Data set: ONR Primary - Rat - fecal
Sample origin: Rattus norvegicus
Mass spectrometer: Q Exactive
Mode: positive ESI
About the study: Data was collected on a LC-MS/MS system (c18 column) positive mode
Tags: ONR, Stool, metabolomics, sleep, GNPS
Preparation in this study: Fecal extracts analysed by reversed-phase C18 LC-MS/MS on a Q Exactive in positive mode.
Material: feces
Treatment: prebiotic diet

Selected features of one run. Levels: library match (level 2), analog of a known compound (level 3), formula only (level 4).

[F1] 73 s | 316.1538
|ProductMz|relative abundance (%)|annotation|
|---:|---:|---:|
|316.1549|100|C18H22NO4+ precursor|
|299.2314|3||
|299.1019|3||
|285.1360|14|C17H19NO3+•|
|217.0250|2||
|216.1022|38|C13H14NO2+ (loss of C5H8O2)|
|185.0828|4|C12H11NO+•|
|118.1210|2||
|112.1117|3|C7H14N+|
|101.0598|14|C5H9O2+|
|100.8894|2||
|84.0812|2|C5H10N+|
|74.9109|2||
|74.0605|2|C3H8NO+|
|72.0809|2|C4H10N+|
|70.0655|3|C4H8N+|
|55.0548|5|C4H7+|
|54.9737|2||
|50.0202|2||
Identity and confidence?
Ion formula C18H22NO4+; adduct and structure open.

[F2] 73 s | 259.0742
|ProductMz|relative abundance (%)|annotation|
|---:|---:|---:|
|259.0760|6|C10H15N2O4S+ precursor|
|241.0636|33|C10H13N2O3S+ (loss of H2O)|
|232.0723|22||
|170.0269|8|C7H8NO2S+ (loss of C3H7NO2)|
|166.0479|3||
|142.0322|100|C6H8NOS+ (loss of C4H7NO3)|
|114.0370|4||
|80.9301|4||
|79.0600|3||
What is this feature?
Ion C10H15N2O4S+, likely [M+H]+ of C10H14N2O4S; structure open. Class: Carboxylic acids and derivatives.

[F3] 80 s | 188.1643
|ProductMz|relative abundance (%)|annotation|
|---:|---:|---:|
|188.1642|100|C10H22NO2+ precursor|
|171.1496|5||
|170.1532|6|C10H20NO+ (loss of H2O)|
|146.0602|20||
|144.0812|4||
|132.0479|22||
|118.0408|3||
|101.0598|42|C5H9O2+ (loss of C5H13N)|
|100.0758|33|C5H10NO+ (loss of C5H12O)|
|88.1121|18|C5H14N+ (loss of C5H8O2)|
|88.0216|28||
|84.0809|6|C5H10N+ (loss of C5H12O2)|
|72.0810|6|C4H10N+ (loss of C6H12O2)|
|70.9240|3||
|64.9108|3||
|55.0547|4|C4H7+ (loss of C6H15NO2)|
|55.0183|7|C3H3O+ (loss of C7H19NO)|
Best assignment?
Ion C10H22NO2+, likely [M+H]+ of C10H21NO2; structure open.

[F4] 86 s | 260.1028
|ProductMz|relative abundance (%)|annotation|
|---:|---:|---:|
|260.1032|49|C13H14N3O3+ precursor|
|237.9078|7||
|232.1080|36|C12H14N3O2+ (loss of CO)|
|232.0712|5|C11H10N3O3+ (loss of C2H4)|
|198.0253|4||
|158.0604|6|C10H8NO+ (loss of C3H6N2O2)|
|141.0659|100|C6H9N2O2+ (loss of C7H5NO)|
|121.0467|5||
|120.0446|46|C7H6NO+ (loss of C6H8N2O2)|
|84.0806|4|C5H10N+ (loss of C8H4N2O3)|
|59.0579|4||
Identity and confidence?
Ion formula probably C13H14N3O3+.

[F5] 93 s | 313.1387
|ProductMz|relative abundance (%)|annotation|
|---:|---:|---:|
|296.1119|8|C14H18NO6+ (loss of NH3)|
|279.1047|6||
|278.1023|85|C14H16NO5+ (loss of H2O + NH3)|
|277.1169|5||
|261.0939|5||
|260.0916|81|C14H14NO4+ (loss of 2 H2O + NH3)|
|253.1183|19|C12H17N2O4+ (loss of C2H4O2)|
|250.1070|29|C13H16NO4+ (loss of CH5NO2)|
|248.8999|17||
|237.0943|7||
|236.0918|100|C12H14NO4+ (loss of C2H7NO2)|
|235.1074|29|C12H15N2O3+ (loss of C2H6O3)|
|232.0963|9|C13H14NO3+ (loss of CH7NO3)|
|218.0807|38|C12H12NO3+ (loss of C2H9NO3)|
|217.0968|16|C12H13N2O2+ (loss of C2H8O4)|
|216.1011|5|C13H14NO2+ (loss of CH7NO4)|
|208.0970|48|C11H14NO3+ (loss of C3H7NO3)|
|192.1023|28|C11H14NO2+ (loss of C3H7NO4)|
|190.0862|21|C11H12NO2+ (loss of C3H9NO4)|
|180.1017|7|C10H14NO2+ (loss of C4H7NO4)|
|162.0914|6|C10H12NO+ (loss of C4H9NO5)|
|116.0708|7|C5H10NO2+ (loss of C9H11NO4)|
|101.0594|7|C5H9O2+|
Which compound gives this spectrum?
Ion C14H21N2O6+, likely [M+H]+ of C14H20N2O6; structure open.

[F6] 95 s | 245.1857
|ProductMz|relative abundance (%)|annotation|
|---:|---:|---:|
|245.1859|38|C12H25N2O3+ precursor|
|182.1550|6|C11H20NO+ (loss of CH5NO2)|
|147.1129|28|C6H15N2O2+ (loss of C6H10O)|
|130.0865|52|C6H12NO2+ (loss of C6H13NO)|
|129.1022|88|C6H13N2O+ (loss of C6H12O2)|
|112.0753|5|C6H10NO+ (loss of C6H15NO2)|
|100.0758|10||
|86.0965|57||
|84.0809|100|C5H10N+ (loss of C7H15NO3)|
What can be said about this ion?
Level 3: C12H24N2O3 | [M+H]+ | CCCCCC(=O)NC(CCCCN)C(=O)O or isomer

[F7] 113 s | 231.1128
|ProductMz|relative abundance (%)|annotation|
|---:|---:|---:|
|231.1129|27|C13H15N2O2+ precursor|
|214.0866|25|C13H12NO2+ (loss of NH3)|
|210.9219|5||
|192.9110|17||
|188.0705|41|C11H10NO2+ (loss of C2H5N)|
|185.1087|5||
|174.9002|7||
|168.0812|15|C12H10N+ (loss of CH5NO2)|
|159.1007|4||
|158.0968|100|C11H12N+ (loss of C2H3NO2)|
|157.0891|4||
|154.0648|4|C11H8N+ (loss of C2H7NO2)|
|146.0601|20|C9H8NO+ (loss of C4H7NO)|
|144.0811|30|C10H10N+ (loss of C3H5NO2)|
|130.0655|27|C9H8N+ indolylmethyl (quinolinium)|
|129.0562|3||
|93.0433|3||
|84.9599|22||
Annotation?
Level 2: Tetrahydroharman-3-carboxylic acid | C13H14N2O2 | [M+H]+ | CC1NC(C(=O)O)Cc2c1[nH]c1ccccc21. Belongs to Alkaloids and derivatives > Harmala alkaloids.

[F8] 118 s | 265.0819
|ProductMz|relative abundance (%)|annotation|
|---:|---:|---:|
|265.0819|75|C12H13N2O5+ precursor|
|248.0758|7||
|247.0715|100|C12H11N2O4+ (loss of H2O)|
|221.0560|63|C10H9N2O4+ (loss of C2H4O)|
|219.0768|13|C11H11N2O3+ (loss of CH2O2)|
|206.9681|3||
|203.0449|4||
|177.0664|20|C9H9N2O2+ (loss of C3H4O3)|
|164.0717|5|C9H10NO2+ (loss of C3H3NO3)|
|84.0812|5||
|72.0815|18||
|70.0656|5|C4H8N+ (loss of C8H5NO5)|
Identity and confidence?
Ion formula probably C12H13N2O5+.

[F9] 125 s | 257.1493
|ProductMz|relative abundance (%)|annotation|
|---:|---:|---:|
|239.1399|25|C12H19N2O3+ (loss of H2O)|
|238.1809|8||
|215.1394|30|C10H19N2O3+ (loss of C2H2O)|
|211.1441|14|C11H19N2O2+ (loss of CH2O2)|
|169.1334|23|C9H17N2O+ (loss of C3H4O3)|
|140.0684|28||
|126.0913|13|C7H12NO+ (loss of C5H9NO3)|
|112.0757|53|C6H10NO+ (loss of C6H11NO3)|
|100.0756|11|C5H10NO+ (loss of C7H11NO3)|
|84.0809|72|C5H10N+ (loss of C7H11NO4)|
|70.0654|100|C4H8N+ (loss of C8H13NO4)|
Best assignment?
Ion C12H21N2O4+, likely [M+H]+ of C12H20N2O4; structure open. Class: Carboxylic acids and derivatives.
Structure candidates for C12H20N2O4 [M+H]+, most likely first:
- CC(=O)N1CCCC1C(=O)NC(C(=O)O)C(C)C (in silico) (18%)
- something else (82%)

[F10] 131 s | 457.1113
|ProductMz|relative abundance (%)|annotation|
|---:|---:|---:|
|457.1069|20|C17H22N4O9P+ precursor|
|439.1023|85|C17H20N4O8P+ (loss of H2O)|
|421.0902|12|C17H18N4O7P+ (loss of 2 H2O)|
|396.0967|8|C16H19N3O7P+ (loss of CH3NO2)|
|359.1357|58|C17H19N4O5+ (loss of H3PO4)|
|341.1264|8|C15H22N2O5P+ (loss of C2N2O4)|
|314.8403|7||
|243.0874|100||
|172.0870|8|C10H10N3+|
|143.1797|6||
|117.0546|22|C5H9O3+|
|99.0439|22|C5H7O2+|
|98.9841|9|H4O4P+|
|84.0811|11|C5H10N+|
|81.0336|38|C5H5O+|
|70.0659|6|C4H8N+|
|69.0340|9|C4H5O+|
|57.0339|7|C3H5O+|
|51.0233|6||
What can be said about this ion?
Putatively flavin mononucleotide (C17H21N4O9P, [M+H]+): P(=O)(O)(O)OCC(O)C(O)C(O)Cn1c2nc(=O)[nH]c(=O)c-2nc2cc(C)c(C)cc21

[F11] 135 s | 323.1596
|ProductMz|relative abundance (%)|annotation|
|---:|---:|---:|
|323.1622|100|C16H23N2O5+ precursor|
|305.1495|6|C16H21N2O4+ (loss of H2O)|
|277.1539|43|C15H21N2O3+ (loss of CH2O2)|
|213.9114|3||
|198.1131|3|C10H16NO3+ (loss of C6H7NO2)|
|177.1019|5|C10H13N2O+ (loss of C6H10O4)|
|148.1113|4|C10H14N+ (loss of C6H9NO5)|
|125.1436|3||
|101.0600|5|C5H9O2+|
|84.0809|11|C5H10N+|
|71.9943|3||
|70.0654|3|C4H8N+|
|56.9985|2||
|55.0548|3|C4H7+|
Identity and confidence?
Ion formula C16H23N2O5+; adduct and structure open.

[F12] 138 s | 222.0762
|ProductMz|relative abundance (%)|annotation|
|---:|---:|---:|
|222.0763|100|C11H12NO4+ precursor|
|204.0653|8|C11H10NO3+ (loss of H2O)|
|194.1184|3||
|183.9791|2||
|178.1231|3||
|163.0758|3||
|140.0344|26|C6H6NO3+ (loss of C5H6O)|
|138.8434|2||
|123.0272|3||
|122.0237|97|C6H4NO2+ (loss of C5H8O2)|
|119.0492|3||
|102.0630|2||
|101.0598|92|C5H9O2+ (loss of C6H3NO2)|
|83.0493|30|C5H7O+ (loss of C6H5NO3)|
|79.0542|2||
|59.0496|10|C3H7O+ (loss of C8H5NO3)|
|58.0655|4|C3H8N+ (loss of C8H4O4)|
|55.0548|60|C4H7+ (loss of C7H5NO4)|
Annotation?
Ion formula probably C11H12NO4+. Another ion of the same compound would help confirm this.

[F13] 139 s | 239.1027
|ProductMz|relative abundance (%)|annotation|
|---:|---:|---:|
|223.0795|6||
|222.0764|100|C11H12NO4+ (loss of NH3)|
|221.1288|3||
|221.0447|3||
|194.1176|11||
|175.1234|6||
|139.1233|2||
|122.0237|10|C6H4NO2+ (loss of C5H11NO2)|
|107.0494|3||
|101.0597|15|C5H9O2+ (loss of C6H6N2O2)|
|84.0808|2||
|83.0493|3||
|55.0548|5|C4H7+ (loss of C7H8N2O4)|
Best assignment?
Ion formula C11H15N2O4+; adduct and structure open.

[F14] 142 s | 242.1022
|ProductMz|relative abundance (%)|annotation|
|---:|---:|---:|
|224.1281|10||
|215.1184|8||
|197.7774|5||
|195.1209|7||
|189.0545|100|C11H9O3+ (loss of 2 H2O + NH3)|
|179.0701|8|C10H11O3+ (loss of CH5NO2)|
|161.0596|63|C10H9O2+ (loss of CH7NO3)|
|84.0808|5||
|82.0650|4||
|70.0654|7||
Identity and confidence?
Ion formula C11H16NO5+; adduct and structure open.

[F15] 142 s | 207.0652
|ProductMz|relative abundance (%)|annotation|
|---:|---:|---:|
|207.0654|12|C11H11O4+ precursor|
|189.1269|4||
|189.0548|57|C11H9O3+ (loss of H2O)|
|161.1324|16||
|161.0957|3||
|161.0599|100|C10H9O2+ (loss of CH2O2)|
|147.0808|7||
|133.1015|2||
|119.0858|8|C9H11+ (loss of C2O4)|
|107.0857|4||
|105.0697|2||
|84.9599|8||
Identity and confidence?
Ion C11H11O4+, likely [M+H]+ of C11H10O4; structure open.

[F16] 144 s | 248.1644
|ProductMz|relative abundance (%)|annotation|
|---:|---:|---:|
|248.1656|100|C15H22NO2+ precursor|
|232.1084|4||
|210.9209|1||
|206.1295|5|C13H18O2+•|
|193.9933|1||
|192.9117|6||
|175.0870|6||
|174.9008|2||
|154.9655|1||
|149.1068|2||
|148.1123|41|C10H14N+ (loss of C5H8O2)|
|147.0916|2||
|139.0872|1||
|131.0487|1||
|130.0656|1||
|101.0600|13|C5H9O2+ (loss of C10H13N)|
|84.9601|5||
|84.0809|2||
|83.0496|4|C5H7O+ (loss of C10H15NO)|
|76.0201|1||
|68.0482|1||
|55.0548|7|C4H7+ (loss of C11H15NO2)|
What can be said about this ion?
Ion formula C15H22NO2+; adduct and structure open.

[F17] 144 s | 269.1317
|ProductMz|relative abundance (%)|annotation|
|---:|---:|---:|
|269.1318|100|C13H21N2O2S+ precursor|
|224.1290|2||
|223.1265|11|C12H19N2S+ (loss of CH2O2)|
|221.1284|1|C12H17N2O2+ (loss of CH4S)|
|194.0642|4|C10H12NOS+ (loss of C3H9NO)|
|175.1234|4|C11H15N2+ (loss of C2H6O2S)|
|163.1233|2|C10H15N2+ (loss of C3H6O2S)|
|137.1076|4|C8H13N2+ (loss of C5H8O2S)|
|136.0995|3|C8H12N2+•|
|133.0321|1|C5H9O2S+ (loss of C8H12N2)|
|84.0811|2|C5H10N+ (loss of C8H11NO2S)|
|83.0606|1|C4H7N2+ (loss of C9H14O2S)|
What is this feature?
Ion C13H21N2O2S+, likely [M+H]+ of C13H20N2O2S; structure open.
Structure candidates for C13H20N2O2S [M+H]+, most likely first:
- 4-methylsulfanyl-2-(3-pyridin-3-ylpropylamino)butanoic acid, CSCCC(NCCCc1cccnc1)C(=O)O (17%)
- something else (83%)

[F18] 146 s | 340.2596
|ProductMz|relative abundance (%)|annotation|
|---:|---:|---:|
|340.2611|96|C18H34N3O3+ precursor|
|323.2526|10||
|322.2493|100|C18H32N3O2+ (loss of H2O)|
|309.1817|12||
|279.8812|6||
|276.1958|6|C17H26NO2+ (loss of CH8N2O)|
|241.1182|6||
|228.1609|6||
|227.1765|8|C12H23N2O2+ (loss of C6H11NO)|
|224.1111|6||
|223.1102|27||
|222.1135|27||
|209.1647|61|C12H21N2O+ (loss of C6H13NO2)|
|195.1134|26|C10H15N2O2+ (loss of C8H19NO)|
|185.0714|5||
|180.1020|49|C10H14NO2+ (loss of C8H20N2O)|
|152.0710|40|C8H10NO2+ (loss of C10H24N2O)|
|151.0548|6|C12H7+ (loss of C6H27N3O3)|
|144.1029|10|C7H14NO2+ (loss of C11H20N2O)|
|134.0968|6|C9H12N+|
|116.0713|7|C5H10NO2+|
|114.0915|37|C6H12NO+|
|101.0600|19|C5H9O2+|
|96.0814|25|C6H10N+|
|86.0969|7|C5H12N+|
|84.0813|28|C5H10N+|
|70.0657|11|C4H8N+|
|55.0549|6|C4H7+|
Identity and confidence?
Ion formula C18H34N3O3+; adduct and structure open.

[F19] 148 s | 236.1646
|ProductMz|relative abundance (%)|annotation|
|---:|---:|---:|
|236.1646|100|C14H22NO2+ precursor|
|209.1292|3||
|183.1175|3|C14H15+ (loss of 2 H2O + NH3)|
|163.0757|4|C10H11O2+ (loss of C4H11N)|
|159.1166|3|C12H15+ (loss of C2H7NO2)|
|151.0764|2||
|136.1122|61|C9H14N+ (loss of C5H8O2)|
|135.0806|2||
|123.0796|2||
|121.0650|11|C8H9O+ (loss of C6H13NO)|
|115.8613|2||
|101.0599|23|C5H9O2+ (loss of C9H13N)|
|95.0853|2||
|91.0544|3|C7H7+ (loss of C7H15NO2)|
|84.9597|10||
|83.0494|6|C5H7O+ (loss of C9H15NO)|
|55.0549|10|C4H7+ (loss of C10H15NO2)|
Best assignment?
Ion formula C14H22NO2+; adduct and structure open.

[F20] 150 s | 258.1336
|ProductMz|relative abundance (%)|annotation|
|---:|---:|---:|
|258.1346|13|C12H20NO5+ precursor|
|240.1233|45|C12H18NO4+ (loss of H2O)|
|212.1280|3||
|195.1212|5||
|194.1178|100|C11H16NO2+ (loss of CH2O2 + H2O)|
|184.0608|19|C8H10NO4+ (loss of C4H10O)|
|140.0698|12|C7H10NO2+ (loss of C5H10O3)|
|138.0549|28|C7H8NO2+ (loss of C5H12O3)|
|135.0803|3||
|133.0331|2||
|131.0499|5|C9H7O+ (loss of C3H13NO4)|
|126.0551|18|C6H8NO2+ (loss of C6H12O3)|
|112.0755|8|C6H10NO+ (loss of C6H10O4)|
|111.0442|2||
|110.0602|6|C6H8NO+ (loss of C6H12O4)|
|107.0495|4|C7H7O+ (loss of C5H13NO4)|
|103.0547|9|C8H7+ (loss of C4H13NO5)|
|101.0601|3||
|86.0966|10|C5H12N+ (loss of C7H8O5)|
|84.0810|4|C5H10N+ (loss of C7H10O5)|
|83.0492|4||
|69.0341|2||
Best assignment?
Ion formula probably C12H20NO5+. Another ion of the same compound would help confirm this.

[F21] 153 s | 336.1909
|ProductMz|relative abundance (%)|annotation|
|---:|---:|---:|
|319.1649|12|C17H23N2O4+ (loss of NH3)|
|318.1800|9|C17H24N3O3+ (loss of H2O)|
|250.1279|19||
|249.1234|100|C13H17N2O3+ (loss of C4H9NO)|
|236.1119|6||
|235.1428|11||
|235.1105|8||
|219.2677|4||
|176.1823|5||
|135.0553|11|C7H7N2O+|
|112.0762|5|C6H10NO+|
|101.0601|8|C5H9O2+|
|84.0810|21|C5H10N+|
|70.0655|8|C4H8N+|
|55.9334|4||
|55.0545|7|C4H7+|
What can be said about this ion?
Ion formula C17H26N3O4+; adduct and structure open.

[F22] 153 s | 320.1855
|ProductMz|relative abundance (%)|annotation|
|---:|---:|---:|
|320.1849|100|C18H26NO4+ precursor|
|309.2010|3||
|304.8358|2||
|278.1674|3||
|233.1298|9||
|220.1337|28|C13H18NO2+ (loss of C5H8O2)|
|219.1137|2||
|214.2314|2||
|164.0887|2||
|101.0602|11|C5H9O2+|
|100.0761|3|C5H10NO+|
|84.0812|12|C5H10N+|
|55.0549|4|C4H7+|
Identity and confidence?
Ion formula C18H26NO4+; adduct and structure open.
